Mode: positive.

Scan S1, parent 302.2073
[86.097,10000] "C5H12N+";[143.118,9341] "C7H15N2O+";[256.191,3806];[171.113,2367] "C8H15N2O2+";[238.180,1656];[132.102,1587] "C6H14NO2+";[75.056,880] "C2H7N2O+";[130.086,835] "C6H12NO2+";[189.123,654] "C8H17N2O3+";[183.092,481];[121.065,418] "C8H9O+";[112.076,369];[69.070,347];[144.122,337];[72.081,328];[70.065,307];[84.081,296];[257.193,282]
Likely formula C14H27N3O4 ([M+H]+, ion C14H28N3O4+). Estimated probability 0.96. Elutes at 118 s.
Ranked candidates for C14H27N3O4 [M+H]+: 17% Gly-Ile-Ile, CCC(C)C(NC(=O)C(NC(=O)CN)C(C)CC)C(=O)O; 5% Gly-Leu-Ile, CCC(C)C(NC(=O)C(CC(C)C)NC(=O)CN)C(=O)O; 4% Gly-Ile-Leu, CCC(C)C(NC(=O)CN)C(=O)NC(CC(C)C)C(=O)O; 74% other

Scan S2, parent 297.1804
[297.181,10000] "precursor";[279.170,3962] "C15H23N2O3+ (loss of H2O)";[123.055,2927] "C6H7N2O+";[141.066,525] "C6H9N2O2+";[261.160,446] "C15H21N2O2+ (loss of 2 H2O)";[237.160,354] "C13H21N2O2+ (loss of C2H4O2)";[280.170,288];[139.112,276] "C9H15O+";[161.071,252] "C9H9N2O+";[81.045,244] "C4H5N2+";[190.054,215];[69.070,185] "C5H9+";[70.066,160] "C4H8N+";[72.081,153];[95.060,132];[55.055,127];[86.096,122];[145.076,120]
The ion is C15H25N2O4+. Estimated probability 0.99. Elutes at 127 s.

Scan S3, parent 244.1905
[130.086,10000] "C6H12NO2+";[112.076,3408] "C6H10NO+";[244.191,3201] "precursor";[84.081,2693] "C5H10N+";[120.081,1313] "C8H10N+";[163.112,1268] "C11H15O+ (loss of C2H11NO2)";[70.065,1212] "C4H8N+";[191.107,1036];[101.060,930] "C5H9O2+";[107.049,895] "C7H7O+";[181.122,850] "C11H17O2+ (loss of C2H9NO)";[227.128,768];[200.165,726] "C11H22NO2+ (loss of C2H4O)";[173.096,697];[111.044,674] "C6H7O2+";[226.180,644] "C13H24NO2+ (loss of H2O)";[100.076,601] "C5H10NO+";[86.097,582] "C5H12N+"
The ion is C13H26NO3+. Estimated probability 0.95. Elutes at 127 s.

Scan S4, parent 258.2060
[258.206,10000] "precursor";[102.091,4312] "C5H12NO+";[86.097,3811] "C5H12N+";[240.196,3052] "C14H26NO2+ (loss of H2O)";[72.081,2534] "C4H10N+";[239.140,1835];[184.134,1582] "C10H18NO2+ (loss of C4H10O)";[70.065,1499] "C4H8N+";[183.077,1403];[114.091,1134] "C6H12NO+";[187.075,1103];[84.081,1049] "C5H10N+";[132.102,1033] "C6H14NO2+";[166.122,1019];[194.117,989];[240.123,964];[67.055,916] "C5H7+";[222.005,856]
The ion is C14H28NO3+. Estimated probability 0.96. Elutes at 129 s.

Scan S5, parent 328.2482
[328.248,10000] "precursor";[310.237,4844] "C18H32NO3+ (loss of H2O)";[292.227,2546] "C18H30NO2+ (loss of 2 H2O)";[186.149,1284] "C10H20NO2+";[72.081,1241] "C4H10N+";[210.149,1056] "C12H20NO2+";[138.128,922] "C9H16N+";[70.065,919] "C4H8N+";[100.112,817] "C6H14N+";[86.096,814] "C5H12N+";[309.222,767];[81.070,736] "C6H9+";[252.196,729] "C15H26NO2+ (loss of C3H8O2)";[95.086,691] "C7H11+";[270.206,668] "C15H28NO3+ (loss of C3H6O)";[154.123,576] "C9H16NO+";[84.081,547] "C5H10N+";[109.101,545] "C8H13+"
Likely formula C18H33NO4 ([M+H]+, ion C18H34NO4+). Estimated probability 0.82. Elutes at 134 s.

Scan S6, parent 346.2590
[86.097,10000] "C5H12N+";[328.248,5249] "C18H34NO4+ (loss of H2O)";[225.149,4834];[243.159,1843] "C13H23O4+";[207.138,1534];[128.107,1461] "C7H14NO+";[142.123,1311] "C8H16NO+";[254.211,1112] "C15H28NO2+ (loss of C3H8O3)";[100.112,1009] "C6H14N+";[149.096,914] "C10H13O+";[172.134,883] "C9H18NO2+";[95.049,836] "C6H7O+";[70.065,833] "C4H8N+";[95.086,795] "C7H11+";[81.070,765] "C6H9+";[158.117,651] "C8H16NO2+";[69.070,601] "C5H9+";[147.117,591] "C11H15+"
The ion is C18H36NO5+. Estimated probability 0.97. Elutes at 140 s.

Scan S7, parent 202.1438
[72.081,10000] "C4H10N+";[118.086,7251] "C5H12NO2+ (loss of C5H8O)";[144.081,7036];[57.070,4460] "C4H9+";[86.096,2345] "C5H12N+";[85.065,2100] "C5H9O+";[156.138,792] "C9H18NO+ (loss of CH2O2)";[132.102,422] "C6H14NO2+ (loss of C4H6O)";[186.091,223]
Likely formula C10H19NO3 ([M+H]+, ion C10H20NO3+). Class: Carboxylic acids and derivatives. Estimated probability 0.95. Elutes at 142 s.
Ranked candidates for C10H19NO3 [M+H]+: 7% 3-methyl-2-(2-methylbutanoylamino)butanoic acid, CCC(C)C(=O)NC(C(=O)O)C(C)C (in silico); 4% CC(C)CC(=O)NC(C(=O)O)C(C)C; 89% other

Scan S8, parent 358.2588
[102.091,10000] "C5H12NO+";[358.259,7588] "precursor";[86.097,4055] "C5H12N+";[172.133,3647] "C9H18NO2+";[158.118,3484] "C8H16NO2+";[244.154,3081] "C12H22NO4+";[81.070,2257] "C6H9+";[123.117,2035] "C9H15+";[95.086,1824] "C7H11+";[340.249,1576] "C19H34NO4+ (loss of H2O)";[93.070,1450] "C7H9+";[91.054,1445] "C7H7+";[100.112,1351] "C6H14N+";[70.065,1312] "C4H8N+";[67.054,1198] "C5H7+";[186.148,1179] "C10H20NO2+";[105.070,1102] "C8H9+";[119.086,1077] "C9H11+"
Ion formula probably C19H36NO5+. Estimated probability 0.86. Elutes at 155 s.

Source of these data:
Source given for the study: environmental samples
Acquired on: Q Exactive
Preparation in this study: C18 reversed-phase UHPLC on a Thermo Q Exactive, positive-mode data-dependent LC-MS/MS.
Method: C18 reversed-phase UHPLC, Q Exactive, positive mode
Title: EMP 500 Metabolomics
